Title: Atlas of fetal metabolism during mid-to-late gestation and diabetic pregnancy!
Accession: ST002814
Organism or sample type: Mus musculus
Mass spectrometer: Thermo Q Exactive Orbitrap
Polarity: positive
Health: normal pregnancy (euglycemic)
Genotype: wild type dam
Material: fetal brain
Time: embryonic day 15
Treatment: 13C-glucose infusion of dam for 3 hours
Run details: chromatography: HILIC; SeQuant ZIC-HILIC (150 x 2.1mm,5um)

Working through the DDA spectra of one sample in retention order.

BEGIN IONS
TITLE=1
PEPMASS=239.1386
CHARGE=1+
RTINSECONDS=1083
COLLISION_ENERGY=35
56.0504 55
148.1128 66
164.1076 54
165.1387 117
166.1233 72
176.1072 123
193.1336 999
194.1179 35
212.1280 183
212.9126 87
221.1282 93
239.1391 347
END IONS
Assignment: The ion is C12H19N2O3+. Class: Carboxylic acids and derivatives.
Candidates for C12H18N2O3 [M+H]+, with the chance of each: O=C(O)C1C2CNCC(C2)C2CCCC(=O)N21: 0.04; 2-amino-6-(2-formyl-5-methylpyrrol-1-yl)hexanoic acid, Cc1ccc(C=O)n1CCCCC(N)C(=O)O (in silico): 0.04; O=C(O)C1CC2(CN1)CC1(CCCC1)NC2=O: 0.03; other: 0.89
Fragment ions: 239.1391: precursor; 221.1282: C12H17N2O2+ (H2O lost); 212.1280: C11H18NO3+ (HCN lost); 193.1336: C11H17N2O+ (CH2O2 lost); 176.1072: C11H14NO+ (CH5NO2 lost); 166.1233: C10H16NO+ (C2H3NO2 lost); 165.1387: C10H17N2+ (C2H2O3 lost); 164.1076: C10H14NO+ (C2H5NO2 lost); 148.1128: C10H14N+ (C2H5NO3 lost); 56.0504: C3H6N+

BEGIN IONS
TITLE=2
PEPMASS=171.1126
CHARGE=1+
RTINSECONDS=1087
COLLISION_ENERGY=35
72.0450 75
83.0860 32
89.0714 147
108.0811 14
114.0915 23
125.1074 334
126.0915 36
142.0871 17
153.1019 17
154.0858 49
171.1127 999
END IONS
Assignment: The ion is C8H15N2O2+.
Candidates for C8H14N2O2 [M+H]+, with the chance of each: 1,5-diazecane-2,6-dione, O=C1CCCCNC(=O)CCN1: 0.10; other: 0.90
Fragment ions: 171.1127: precursor; 154.0858: C8H12NO2+ (NH3 lost); 153.1019: C8H13N2O+ (H2O lost); 142.0871: C7H12NO2+ (CH3N lost); 126.0915: C7H12NO+ (CH3NO lost); 125.1074: C7H13N2+ (CH2O2 lost); 114.0915: C6H12NO+ (C2H3NO lost); 108.0811: C7H10N+ (CH5NO2 lost); 89.0714: C3H9N2O+ (C5H6O lost); 83.0860: C6H11+ (C2H4N2O2 lost); 72.0450: C3H6NO+ (C5H9NO lost)

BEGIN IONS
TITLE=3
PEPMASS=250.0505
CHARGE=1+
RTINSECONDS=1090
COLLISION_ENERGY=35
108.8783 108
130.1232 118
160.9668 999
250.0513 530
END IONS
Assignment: The ion is C7H17KNO4S+. Another ion of the same compound would help confirm this.
Fragment ions: 250.0513: precursor; 160.9668: C3H6KO3S+ (C4H11NO lost); 130.1232: C7H16NO+

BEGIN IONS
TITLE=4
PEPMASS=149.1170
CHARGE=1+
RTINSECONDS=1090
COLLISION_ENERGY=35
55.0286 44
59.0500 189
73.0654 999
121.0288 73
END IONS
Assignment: Likely formula C7H16O3 ([M+H]+, ion C7H17O3+).
Candidates for C7H16O3 [M+H]+, with the chance of each: 1-(1-methoxypropan-2-yloxy)propan-2-ol, COCC(C)OCC(C)O: 0.21; 2-(2-methoxypropoxy)propan-1-ol, COC(C)COC(C)CO: 0.03; other: 0.76
Fragment ions: 73.0654: C4H9O+ (C3H8O2 lost); 59.0500: C3H7O+ (C4H10O2 lost)

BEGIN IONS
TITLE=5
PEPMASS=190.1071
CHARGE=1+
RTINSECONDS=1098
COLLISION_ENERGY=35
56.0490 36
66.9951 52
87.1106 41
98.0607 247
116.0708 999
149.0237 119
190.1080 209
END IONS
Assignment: The ion is C8H16NO4+.
Fragment ions: 190.1080: precursor; 116.0708: C5H10NO2+ (C3H6O2 lost); 98.0607: C5H8NO+ (C3H8O3 lost)

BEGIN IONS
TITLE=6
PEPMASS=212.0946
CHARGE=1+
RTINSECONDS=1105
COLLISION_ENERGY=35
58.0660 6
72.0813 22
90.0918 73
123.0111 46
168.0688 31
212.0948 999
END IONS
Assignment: The ion is C7H18NO4S+. Class: Organic sulfonic acids and derivatives.
Fragment ions: 212.0948: precursor; 168.0688: C5H14NO3S+ (C2H4O lost); 123.0111: C3H7O3S+ (C4H11NO lost); 90.0918: C4H12NO+; 72.0813: C4H10N+; 58.0660: C3H8N+

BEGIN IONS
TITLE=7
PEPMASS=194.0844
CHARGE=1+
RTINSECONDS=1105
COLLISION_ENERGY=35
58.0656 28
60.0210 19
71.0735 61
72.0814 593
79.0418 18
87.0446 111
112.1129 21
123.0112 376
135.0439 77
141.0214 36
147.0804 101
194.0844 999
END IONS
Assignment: Ion formula probably C7H16NO3S+.
Fragment ions: 194.0844: precursor; 123.0112: C3H7O3S+ (C4H9N lost); 87.0446: C4H7O2+; 72.0814: C4H10N+; 58.0656: C3H8N+

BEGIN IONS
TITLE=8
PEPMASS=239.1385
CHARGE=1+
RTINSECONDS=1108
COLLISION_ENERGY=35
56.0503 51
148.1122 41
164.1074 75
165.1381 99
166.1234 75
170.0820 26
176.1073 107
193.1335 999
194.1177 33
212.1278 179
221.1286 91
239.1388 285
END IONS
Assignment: The ion is C12H19N2O3+.
Candidates for C12H18N2O3 [M+H]+, with the chance of each: O=C(O)C1C2CNCC(C2)C2CCCC(=O)N21: 0.04; 2-amino-6-(2-formyl-5-methylpyrrol-1-yl)hexanoic acid, Cc1ccc(C=O)n1CCCCC(N)C(=O)O (in silico): 0.04; O=C(O)C1CC2(CN1)CC1(CCCC1)NC2=O: 0.03; other: 0.89
Fragment ions: 239.1388: precursor; 221.1286: C12H17N2O2+ (H2O lost); 212.1278: C11H18NO3+ (HCN lost); 193.1335: C11H17N2O+ (CH2O2 lost); 176.1073: C11H14NO+ (CH5NO2 lost); 166.1234: C10H16NO+ (C2H3NO2 lost); 165.1381: C10H17N2+ (C2H2O3 lost); 164.1074: C10H14NO+ (C2H5NO2 lost); 148.1122: C10H14N+ (C2H5NO3 lost); 56.0503: C3H6N+

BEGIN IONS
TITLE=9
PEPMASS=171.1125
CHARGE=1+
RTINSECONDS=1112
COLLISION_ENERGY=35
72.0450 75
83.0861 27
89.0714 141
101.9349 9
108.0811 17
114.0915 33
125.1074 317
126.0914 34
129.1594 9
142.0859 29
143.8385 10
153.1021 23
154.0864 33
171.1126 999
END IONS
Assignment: The ion is C8H15N2O2+.
Candidates for C8H14N2O2 [M+H]+, with the chance of each: 1,5-diazecane-2,6-dione, O=C1CCCCNC(=O)CCN1: 0.10; other: 0.90
Fragment ions: 171.1126: precursor; 154.0864: C8H12NO2+ (NH3 lost); 153.1021: C8H13N2O+ (H2O lost); 142.0859: C7H12NO2+ (CH3N lost); 126.0914: C7H12NO+ (CH3NO lost); 125.1074: C7H13N2+ (CH2O2 lost); 114.0915: C6H12NO+ (C2H3NO lost); 108.0811: C7H10N+ (CH5NO2 lost); 89.0714: C3H9N2O+ (C5H6O lost); 83.0861: C6H11+ (C2H4N2O2 lost); 72.0450: C3H6NO+ (C5H9NO lost)

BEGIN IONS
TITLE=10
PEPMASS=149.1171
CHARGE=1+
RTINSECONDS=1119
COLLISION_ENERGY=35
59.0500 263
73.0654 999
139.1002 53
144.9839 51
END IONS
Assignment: The ion is C7H17O3+.
Fragment ions: 73.0654: C4H9O+ (C3H8O2 lost); 59.0500: C3H7O+ (C4H10O2 lost)

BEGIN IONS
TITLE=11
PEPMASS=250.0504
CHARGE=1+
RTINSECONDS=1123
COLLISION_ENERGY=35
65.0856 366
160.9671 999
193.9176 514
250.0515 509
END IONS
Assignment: The ion is C7H17KNO4S+. Another ion of the same compound would help confirm this.
Fragment ions: 250.0515: precursor; 160.9671: C3H6KO3S+ (C4H11NO lost)

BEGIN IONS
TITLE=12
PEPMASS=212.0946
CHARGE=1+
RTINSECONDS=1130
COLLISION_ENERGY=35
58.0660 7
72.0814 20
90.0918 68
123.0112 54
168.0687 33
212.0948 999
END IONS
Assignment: The ion is C7H18NO4S+.
Fragment ions: 212.0948: precursor; 168.0687: C5H14NO3S+ (C2H4O lost); 123.0112: C3H7O3S+ (C4H11NO lost); 90.0918: C4H12NO+; 72.0814: C4H10N+; 58.0660: C3H8N+
